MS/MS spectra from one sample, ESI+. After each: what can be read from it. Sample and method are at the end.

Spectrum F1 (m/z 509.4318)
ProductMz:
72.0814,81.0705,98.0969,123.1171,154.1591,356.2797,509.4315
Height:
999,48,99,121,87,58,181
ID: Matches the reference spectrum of Bis(1,2,2,6,6-pentamethyl-4-piperidyl) sebacate. Formula C30H56N2O4, ion [M+H]+, structure CN1C(C)(C)CC(OC(=O)CCCCCCCCC(=O)OC2CC(C)(C)N(C)C(C)(C)C2)CC1(C)C. Eluted at 2.7 min.
Peaks:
  m/z 72.0814 C4H10N+
  m/z 81.0705 C6H9+
  m/z 98.0969 C6H12N+
  m/z 154.1591 C10H20N+
  m/z 356.2797 C20H38NO4+
  m/z 509.4315 C30H57N2O4+ precursor

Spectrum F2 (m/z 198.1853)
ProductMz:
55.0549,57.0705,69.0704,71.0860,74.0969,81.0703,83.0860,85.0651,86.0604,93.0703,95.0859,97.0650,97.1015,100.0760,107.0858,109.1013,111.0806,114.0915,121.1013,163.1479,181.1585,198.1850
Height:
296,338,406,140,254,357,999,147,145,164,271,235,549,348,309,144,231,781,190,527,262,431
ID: Level 3: C12H23NO | [M+H]+ | N-Octyl-2-pyrrolidone or isomer | C(CCCCCC)CN1CCCC1=O The isomer Azacyclotridecan-2-one (O=C1CCCCCCCCCCCN1) fits about as well. Eluted at 3.4 min.
Peaks:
  m/z 55.0549 C4H7+
  m/z 57.0705 C4H9+
  m/z 69.0704 C5H9+
  m/z 71.0860 C5H11+
  m/z 81.0703 C6H9+
  m/z 83.0860 C6H11+
  m/z 86.0604 C4H8NO+
  m/z 93.0703 C7H9+
  m/z 95.0859 C7H11+
  m/z 97.0650 C6H9O+
  m/z 97.1015 C7H13+
  m/z 100.0760 C5H10NO+ loss of C7H14
  m/z 107.0858 C8H11+ loss of C4H13NO
  m/z 111.0806 C7H11O+ loss of C5H13N
  m/z 114.0915 C6H12NO+ loss of C6H12
  m/z 198.1850 C12H24NO+ precursor

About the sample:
Organism or sample type: Euphorbiaceae
MS platform: Q-Exactive Plus
Preparation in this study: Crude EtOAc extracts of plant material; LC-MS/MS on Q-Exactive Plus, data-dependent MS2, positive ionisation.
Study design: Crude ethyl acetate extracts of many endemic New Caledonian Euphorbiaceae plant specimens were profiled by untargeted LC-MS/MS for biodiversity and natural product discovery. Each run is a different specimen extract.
Method: Q-Exactive Plus, ddMS2, positive mode
Extract: ethyl acetate
Setting: New Caledonia
Material: plant crude extract
Study: New Caledonian Euphorbiaceae part2
